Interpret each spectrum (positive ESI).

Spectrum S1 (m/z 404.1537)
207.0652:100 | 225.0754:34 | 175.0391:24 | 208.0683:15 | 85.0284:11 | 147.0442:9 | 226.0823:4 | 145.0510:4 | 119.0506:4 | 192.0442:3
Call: C17H26NO10+; most likely C17H22O10 as [M+NH4]+. No structure assigned. Likely class: Organooxygen compounds. Elutes at 1.7 min.
Peak assignments: 225.0754 = C11H13O5+; 207.0652 = C11H11O4+; 175.0391 = C10H7O3+; 147.0442 = C9H7O2+; 85.0284 = C4H5O2+
Possible structures for C17H22O10 [M+NH4]+ (probability): Sinapic acid O-glucoside, COc1cc(C=CC(=O)O)cc(OC)c1OC1OC(CO)C(O)C(O)C1O (44%); Sinapoylhexoside, COc1cc(C=CC(=O)OC2OC(CO)C(O)C(O)C2O)cc(OC)c1O (40%); other (16%)

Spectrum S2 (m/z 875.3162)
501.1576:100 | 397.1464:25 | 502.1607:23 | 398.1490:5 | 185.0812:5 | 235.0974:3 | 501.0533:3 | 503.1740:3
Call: Not annotated. Elutes at 1.7 min.

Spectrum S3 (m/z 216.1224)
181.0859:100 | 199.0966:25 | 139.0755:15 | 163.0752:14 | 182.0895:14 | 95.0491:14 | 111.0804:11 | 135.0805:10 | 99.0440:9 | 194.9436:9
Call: C10H18NO4+; most likely C10H14O4 as [M+NH4]+. No structure assigned. Elutes at 1.7 min.
Peak assignments: 199.0966 = C10H15O4+ loss of NH3; 181.0859 = C10H13O3+ loss of H2O + NH3; 163.0752 = C10H11O2+ loss of 2 H2O + NH3; 139.0755 = C8H11O2+ loss of C2H7NO2; 135.0805 = C9H11O+ loss of CH7NO3; 111.0804 = C7H11O+; 99.0440 = C5H7O2+; 95.0491 = C6H7O+
Possible structures for C10H14O4 [M+NH4]+ (probability): 1-(2-methyl-5-oxooxolan-2-yl)pentane-1,4-dione, CC(=O)CCC(=O)C1(C)CCC(=O)O1 (15%); 5-methyl-5-[(5-oxooxolan-2-yl)methyl]oxolan-2-one, CC1(CC2CCC(=O)O2)CCC(=O)O1 (3%); other (82%)

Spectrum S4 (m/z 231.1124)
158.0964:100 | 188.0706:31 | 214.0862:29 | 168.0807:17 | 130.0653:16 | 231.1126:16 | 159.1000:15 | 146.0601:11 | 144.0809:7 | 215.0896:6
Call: C13H14N2O2, seen as [M+H]+. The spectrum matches Tetrahydroharman-3-carboxylic acid, O=C(O)C1Cc2c([nH]c3ccccc23)C(C)N1 (MSI level 2). Stereochemistry is not determined. Class: Alkaloids and derivatives > Harmala alkaloids. Elutes at 1.7 min.
Peak assignments: 231.1126 = precursor; 214.0862 = C13H12NO2+ loss of NH3; 188.0706 = C11H10NO2+ loss of C2H5N; 168.0807 = C12H10N+ loss of CH5NO2; 158.0964 = C11H12N+ loss of C2H3NO2; 146.0601 = C9H8NO+ loss of C4H7NO; 144.0809 = C10H10N+ loss of C3H5NO2; 130.0653 = C9H8N+ indolylmethyl (quinolinium)

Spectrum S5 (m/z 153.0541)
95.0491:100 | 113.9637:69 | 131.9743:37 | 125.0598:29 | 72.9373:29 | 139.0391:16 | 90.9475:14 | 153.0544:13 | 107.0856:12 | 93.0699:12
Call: Ion formula C8H9O3+; adduct and structure open. May be an in-source fragment. Elutes at 1.7 min.
Peak assignments: 153.0544 = precursor; 139.0391 = C7H7O3+ loss of CH2; 125.0598 = C7H9O2+ loss of CO; 95.0491 = C6H7O+ loss of C2H2O2

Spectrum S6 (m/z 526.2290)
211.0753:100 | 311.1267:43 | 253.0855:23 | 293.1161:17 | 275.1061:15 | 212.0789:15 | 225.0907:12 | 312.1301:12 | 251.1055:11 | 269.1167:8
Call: C25H36NO11+; most likely C25H32O11 as [M+NH4]+. No structure assigned. Likely class: Diarylheptanoids. Elutes at 1.8 min.
Peak assignments: 275.1061 = C19H15O2+; 269.1167 = C17H17O3+; 253.0855 = C16H13O3+; 251.1055 = C17H15O2+; 225.0907 = C15H13O2+; 211.0753 = C14H11O2+

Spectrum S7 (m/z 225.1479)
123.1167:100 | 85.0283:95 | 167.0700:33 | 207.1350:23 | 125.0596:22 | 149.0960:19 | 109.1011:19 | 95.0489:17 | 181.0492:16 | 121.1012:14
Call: C13H21O3+; most likely C13H20O3 as [M+H]+. No structure assigned. Elutes at 1.8 min.
Peak assignments: 167.0700 = C9H11O3+ loss of C4H10; 149.0960 = C10H13O+ loss of C3H8O2; 125.0596 = C7H9O2+; 123.1167 = C9H15+; 109.1011 = C8H13+; 95.0489 = C6H7O+; 85.0283 = C4H5O2+

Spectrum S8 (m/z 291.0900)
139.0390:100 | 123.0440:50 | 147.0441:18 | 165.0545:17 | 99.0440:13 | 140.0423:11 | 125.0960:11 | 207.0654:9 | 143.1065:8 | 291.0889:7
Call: Unknown. Elutes at 1.8 min.

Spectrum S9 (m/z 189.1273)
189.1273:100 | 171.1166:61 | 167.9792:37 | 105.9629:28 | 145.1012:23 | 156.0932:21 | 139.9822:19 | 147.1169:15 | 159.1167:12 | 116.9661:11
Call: Ion formula C13H17O+; adduct and structure open. Elutes at 1.8 min.
Peak assignments: 189.1273 = precursor; 171.1166 = C13H15+ loss of H2O; 159.1167 = C12H15+ loss of CH2O; 147.1169 = C11H15+ loss of C2H2O; 145.1012 = C11H13+ loss of C2H4O

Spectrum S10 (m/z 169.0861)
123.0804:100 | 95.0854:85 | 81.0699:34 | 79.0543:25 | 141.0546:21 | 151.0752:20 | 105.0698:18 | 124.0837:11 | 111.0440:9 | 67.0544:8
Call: Ion formula C9H13O3+; adduct and structure open. Elutes at 1.9 min.
Peak assignments: 151.0752 = C9H11O2+ loss of H2O; 141.0546 = C7H9O3+ loss of C2H4; 111.0440 = C6H7O2+ loss of C3H6O; 105.0698 = C8H9+ loss of CH2O2 + H2O; 95.0854 = C7H11+ loss of C2H2O3; 81.0699 = C6H9+ loss of C3H4O3; 79.0543 = C6H7+ loss of C3H6O3; 67.0544 = C5H7+

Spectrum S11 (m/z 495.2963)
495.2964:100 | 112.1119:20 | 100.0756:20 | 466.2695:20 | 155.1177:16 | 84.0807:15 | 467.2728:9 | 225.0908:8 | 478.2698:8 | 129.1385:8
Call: C28H39N4O4+; most likely C28H38N4O4 as [M+H]+. No structure assigned. Likely class: Macrolactams. Elutes at 1.9 min.
Peak assignments: 495.2964 = precursor; 478.2698 = C28H36N3O4+ loss of NH3; 466.2695 = C27H36N3O4+ loss of CH3N; 225.0908 = C15H13O2+; 155.1177 = C8H15N2O+; 129.1385 = C7H17N2+; 112.1119 = C7H14N+; 100.0756 = C5H10NO+; 84.0807 = C5H10N+
Possible structures for C28H38N4O4 [M+H]+ (probability): O=C1CC2NCCCNCCCCN(CCCN1)C(=O)CCc1ccc(O)c(c1)Oc1ccc2cc1 (in silico) (18%); other (82%)

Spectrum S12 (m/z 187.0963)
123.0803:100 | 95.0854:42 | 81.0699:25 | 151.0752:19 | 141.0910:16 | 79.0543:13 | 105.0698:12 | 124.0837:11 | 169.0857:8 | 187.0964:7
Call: Ion formula C9H15O4+; adduct and structure open. Elutes at 1.9 min.
Peak assignments: 187.0964 = precursor; 169.0857 = C9H13O3+ loss of H2O; 151.0752 = C9H11O2+ loss of 2 H2O; 141.0910 = C8H13O2+ loss of CH2O2; 105.0698 = C8H9+ loss of CH6O4; 95.0854 = C7H11+ loss of C2H4O4; 81.0699 = C6H9+; 79.0543 = C6H7+

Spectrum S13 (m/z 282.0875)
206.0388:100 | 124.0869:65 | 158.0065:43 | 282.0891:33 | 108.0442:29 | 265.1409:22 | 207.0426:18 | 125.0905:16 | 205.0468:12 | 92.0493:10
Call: Not annotated. Elutes at 1.9 min.

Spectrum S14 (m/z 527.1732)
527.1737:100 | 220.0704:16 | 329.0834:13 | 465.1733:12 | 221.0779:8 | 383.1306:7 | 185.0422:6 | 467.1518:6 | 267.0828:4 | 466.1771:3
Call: C22H32NaO13+; most likely C22H32O13 as [M+Na]+. No structure assigned. Likely class: Saccharolipids. Elutes at 1.9 min.
Peak assignments: 527.1737 = precursor; 467.1518 = C20H28NaO11+ loss of C2H4O2; 465.1733 = C21H30NaO10+ loss of CH2O3; 221.0779 = C10H14NaO4+; 185.0422 = C6H10NaO5+
Possible structures for C22H32O13 [M+Na]+ (probability): COc1cc(CCO)cc(OC)c1OC1OC(COC(=O)CC(C)(O)CC(=O)O)C(O)C(O)C1O (in silico) (10%); COc1cc(CC(O)CO)ccc1OC1OC(COC(=O)CC(C)(O)CC(=O)O)C(O)C(O)C1O (in silico) (4%); other (86%)

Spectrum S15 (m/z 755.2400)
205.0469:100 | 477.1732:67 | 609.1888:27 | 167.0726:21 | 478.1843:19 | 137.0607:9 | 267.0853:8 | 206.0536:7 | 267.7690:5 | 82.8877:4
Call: No confident match or formula. Elutes at 1.9 min.

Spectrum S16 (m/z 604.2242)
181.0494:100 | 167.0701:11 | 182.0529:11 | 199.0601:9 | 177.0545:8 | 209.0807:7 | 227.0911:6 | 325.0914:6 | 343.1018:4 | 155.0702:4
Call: C26H38NO15+; most likely C26H34O15 as [M+NH4]+. No structure assigned. Likely class: Tannins. Elutes at 1.9 min.
Peak assignments: 343.1018 = C15H19O9+; 325.0914 = C15H17O8+; 227.0911 = C11H15O5+; 209.0807 = C11H13O4+; 199.0601 = C9H11O5+; 181.0494 = C9H9O4+; 177.0545 = C10H9O3+; 167.0701 = C9H11O3+; 155.0702 = C8H11O3+
Possible structures for C26H34O15 [M+NH4]+ (probability): COc1cc(C(=O)OCC2OC(OC(CO)C(O)c3cc(OC)c(O)c(OC)c3)C(O)C(O)C2O)cc(OC)c1O (45%); COc1cc(C(=O)OCC2OC(Oc3c(OC)cc(C(O)C(O)CO)cc3OC)C(O)C(O)C2O)cc(OC)c1O (in silico) (10%); other (45%)

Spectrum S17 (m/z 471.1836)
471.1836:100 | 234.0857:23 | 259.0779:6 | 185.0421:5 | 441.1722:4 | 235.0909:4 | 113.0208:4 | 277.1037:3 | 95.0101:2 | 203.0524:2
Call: C20H32NaO11+; most likely C20H32O11 as [M+Na]+. No structure assigned. Likely class: Benzene and substituted derivatives. Elutes at 1.9 min.
Peak assignments: 471.1836 = precursor; 441.1722 = C19H30NaO10+ loss of CH2O; 277.1037 = C13H18NaO5+; 259.0779 = C9H16NaO7+; 203.0524 = C6H12NaO6+; 185.0421 = C6H10NaO5+; 113.0208 = C3H6NaO3+; 95.0101 = C3H4NaO2+
Possible structures for C20H32O11 [M+Na]+ (probability): COc1cc(CCCO)cc(OC)c1OC(CO)COC1OC(CO)C(O)C(O)C1O (in silico) (19%); COc1cc(OC(CO)COC2OC(CO)C(O)C(O)C2O)c(OC)cc1CCCO (13%); other (68%)

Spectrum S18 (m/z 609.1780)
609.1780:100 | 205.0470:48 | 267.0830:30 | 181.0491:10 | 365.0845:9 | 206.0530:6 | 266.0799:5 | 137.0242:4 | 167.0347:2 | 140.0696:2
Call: C26H34NaO15+; most likely C26H34O15 as [M+Na]+. No structure assigned. Likely class: Tannins. Elutes at 1.9 min.
Peak assignments: 609.1780 = precursor; 267.0830 = C11H16NaO6+; 205.0470 = C9H10NaO4+; 181.0491 = C9H9O4+; 167.0347 = C8H7O4+; 137.0242 = C7H5O3+
Possible structures for C26H34O15 [M+Na]+ (probability): COc1cc(C(=O)OCC2OC(OC(CO)C(O)c3cc(OC)c(O)c(OC)c3)C(O)C(O)C2O)cc(OC)c1O (31%); COc1cc(C(=O)OCC2OC(Oc3c(OC)cc(C(O)C(O)CO)cc3OC)C(O)C(O)C2O)cc(OC)c1O (in silico) (11%); other (58%)

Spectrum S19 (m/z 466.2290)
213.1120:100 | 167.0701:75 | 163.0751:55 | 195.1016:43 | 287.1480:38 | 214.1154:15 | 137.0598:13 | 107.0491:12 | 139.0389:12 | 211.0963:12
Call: C20H36NO11+; most likely C20H32O11 as [M+NH4]+. No structure assigned. Elutes at 1.9 min.
Peak assignments: 287.1480 = C14H23O6+; 213.1120 = C11H17O4+; 211.0963 = C11H15O4+; 195.1016 = C11H15O3+; 167.0701 = C9H11O3+; 163.0751 = C10H11O2+; 139.0389 = C7H7O3+; 137.0598 = C8H9O2+; 107.0491 = C7H7O+
Possible structures for C20H32O11 [M+NH4]+ (probability): COc1cc(CCCO)cc(OC)c1OC(CO)COC1OC(CO)C(O)C(O)C1O (in silico) (14%); COc1cc(OC(CO)COC2OC(CO)C(O)C(O)C2O)c(OC)cc1CCCO (6%); other (80%)

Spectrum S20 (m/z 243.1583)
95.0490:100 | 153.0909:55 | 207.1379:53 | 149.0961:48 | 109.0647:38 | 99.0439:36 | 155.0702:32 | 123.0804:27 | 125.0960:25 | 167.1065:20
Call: C13H23O4+; most likely C13H22O4 as [M+H]+. No structure assigned. Elutes at 2.0 min.
Peak assignments: 207.1379 = C13H19O2+ loss of 2 H2O; 167.1065 = C10H15O2+ loss of C3H8O2; 155.0702 = C8H11O3+ loss of C5H12O; 153.0909 = C9H13O2+ loss of C4H10O2; 149.0961 = C10H13O+ loss of C3H10O3; 109.0647 = C7H9O+; 99.0439 = C5H7O2+; 95.0490 = C6H7O+

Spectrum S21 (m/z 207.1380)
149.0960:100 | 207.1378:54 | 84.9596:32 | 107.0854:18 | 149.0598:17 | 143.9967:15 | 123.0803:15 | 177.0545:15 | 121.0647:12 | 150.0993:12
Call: Ion formula C13H19O2+; adduct and structure open. Elutes at 2.0 min.
Peak assignments: 207.1378 = precursor; 149.0960 = C10H13O+ loss of C3H6O; 149.0598 = C9H9O2+ loss of C4H10; 121.0647 = C8H9O+ loss of C5H10O; 107.0854 = C8H11+

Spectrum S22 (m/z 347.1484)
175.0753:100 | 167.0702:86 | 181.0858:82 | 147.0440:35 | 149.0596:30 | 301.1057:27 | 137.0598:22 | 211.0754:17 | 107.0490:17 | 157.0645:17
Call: C19H23O6+; most likely C19H22O6 as [M+H]+. No structure assigned. Elutes at 2.0 min.
Peak assignments: 301.1057 = C17H17O5+ loss of C2H6O; 211.0754 = C14H11O2+; 181.0858 = C10H13O3+; 175.0753 = C11H11O2+; 167.0702 = C9H11O3+; 157.0645 = C11H9O+; 149.0596 = C9H9O2+; 147.0440 = C9H7O2+; 137.0598 = C8H9O2+; 107.0490 = C7H7O+

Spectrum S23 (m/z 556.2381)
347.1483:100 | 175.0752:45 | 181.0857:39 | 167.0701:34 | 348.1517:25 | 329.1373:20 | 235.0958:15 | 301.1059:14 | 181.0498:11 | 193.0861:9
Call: C26H38NO12+; most likely C26H34O12 as [M+NH4]+. No structure assigned. Likely class: 2-arylbenzofuran flavonoids. Elutes at 2.0 min.
Peak assignments: 347.1483 = C19H23O6+; 329.1373 = C19H21O5+; 301.1059 = C17H17O5+; 235.0958 = C13H15O4+; 193.0861 = C11H13O3+; 181.0857 = C10H13O3+; 181.0498 = C9H9O4+; 175.0752 = C11H11O2+; 167.0701 = C9H11O3+

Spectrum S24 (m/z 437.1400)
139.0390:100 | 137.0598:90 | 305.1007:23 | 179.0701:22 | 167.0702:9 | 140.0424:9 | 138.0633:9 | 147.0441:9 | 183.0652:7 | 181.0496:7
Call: C21H25O10+; most likely C21H24O10 as [M+H]+. No structure assigned. Likely class: Flavonoids. Elutes at 2.0 min.
Peak assignments: 305.1007 = C16H17O6+; 183.0652 = C9H11O4+; 181.0496 = C9H9O4+; 179.0701 = C10H11O3+; 167.0702 = C9H11O3+; 147.0441 = C9H7O2+; 139.0390 = C7H7O3+; 137.0598 = C8H9O2+

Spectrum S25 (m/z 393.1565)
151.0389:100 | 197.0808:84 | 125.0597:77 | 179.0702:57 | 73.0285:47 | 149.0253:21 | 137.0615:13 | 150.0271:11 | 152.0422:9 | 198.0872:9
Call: Ion formula C20H25O8+; adduct and structure open. Elutes at 2.0 min.
Peak assignments: 197.0808 = C10H13O4+; 179.0702 = C10H11O3+; 151.0389 = C8H7O3+; 125.0597 = C7H9O2+; 73.0285 = C3H5O2+

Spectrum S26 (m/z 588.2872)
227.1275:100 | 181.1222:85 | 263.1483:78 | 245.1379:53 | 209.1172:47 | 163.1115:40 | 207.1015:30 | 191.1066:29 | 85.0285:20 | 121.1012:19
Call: Ion formula C24H46NO15+; adduct and structure open. Elutes at 2.1 min.
Peak assignments: 263.1483 = C12H23O6+; 245.1379 = C12H21O5+; 227.1275 = C12H19O4+; 209.1172 = C12H17O3+; 207.1015 = C12H15O3+; 191.1066 = C12H15O2+; 181.1222 = C11H17O2+; 163.1115 = C11H15O+; 85.0285 = C4H5O2+

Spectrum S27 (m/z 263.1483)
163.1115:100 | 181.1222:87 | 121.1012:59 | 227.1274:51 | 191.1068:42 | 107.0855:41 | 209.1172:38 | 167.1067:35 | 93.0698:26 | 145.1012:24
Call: C12H23O6+; most likely C12H22O6 as [M+H]+. No structure assigned. Elutes at 2.1 min.
Peak assignments: 227.1274 = C12H19O4+ loss of 2 H2O; 209.1172 = C12H17O3+ loss of 3 H2O; 191.1068 = C12H15O2+ loss of H8O4; 181.1222 = C11H17O2+ loss of CH6O4; 167.1067 = C10H15O2+ loss of C2H8O4; 163.1115 = C11H15O+; 145.1012 = C11H13+; 107.0855 = C8H11+; 93.0698 = C7H9+

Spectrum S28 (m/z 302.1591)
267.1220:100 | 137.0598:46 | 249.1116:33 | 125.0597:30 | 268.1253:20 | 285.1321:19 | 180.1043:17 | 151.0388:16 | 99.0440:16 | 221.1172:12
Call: C14H24NO6+; most likely C14H20O6 as [M+NH4]+. No structure assigned. Elutes at 2.1 min.
Peak assignments: 285.1321 = C14H21O6+ loss of NH3; 267.1220 = C14H19O5+ loss of H2O + NH3; 249.1116 = C14H17O4+ loss of 2 H2O + NH3; 221.1172 = C13H17O3+ loss of CH7NO3; 151.0388 = C8H7O3+; 137.0598 = C8H9O2+; 125.0597 = C7H9O2+; 99.0440 = C5H7O2+

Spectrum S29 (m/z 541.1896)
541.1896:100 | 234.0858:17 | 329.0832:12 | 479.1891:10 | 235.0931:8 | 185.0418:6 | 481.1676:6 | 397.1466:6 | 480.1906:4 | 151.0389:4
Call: C23H34NaO13+; most likely C23H34O13 as [M+Na]+. No structure assigned. Likely class: Saccharolipids. Elutes at 2.1 min.
Peak assignments: 541.1896 = precursor; 481.1676 = C21H30NaO11+ loss of C2H4O2; 479.1891 = C22H32NaO10+ loss of CH2O3; 329.0832 = C12H18NaO9+; 235.0931 = C11H16NaO4+; 185.0418 = C6H10NaO5+; 151.0389 = C8H7O3+
Possible structures for C23H34O13 [M+Na]+ (probability): COc1cc(CCCO)cc(OC)c1OC1OC(COC(=O)CC(C)(O)CC(=O)O)C(O)C(O)C1O (in silico) (21%); other (79%)

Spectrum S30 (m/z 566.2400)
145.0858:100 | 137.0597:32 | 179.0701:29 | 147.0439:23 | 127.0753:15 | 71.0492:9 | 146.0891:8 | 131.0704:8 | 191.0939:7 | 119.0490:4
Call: C24H40NO14+; most likely C24H36O14 as [M+NH4]+. No structure assigned. Elutes at 2.1 min.
Peak assignments: 179.0701 = C10H11O3+; 147.0439 = C9H7O2+; 145.0858 = C7H13O3+; 137.0597 = C8H9O2+; 131.0704 = C6H11O3+; 127.0753 = C7H11O2+; 119.0490 = C8H7O+; 71.0492 = C4H7O+

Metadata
Species: Homo sapiens
Mass spectrometer: Q Exactive
Preparation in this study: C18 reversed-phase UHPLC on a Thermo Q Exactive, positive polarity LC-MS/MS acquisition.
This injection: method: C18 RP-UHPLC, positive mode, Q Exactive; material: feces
Project: ONR HumanStudy
Repository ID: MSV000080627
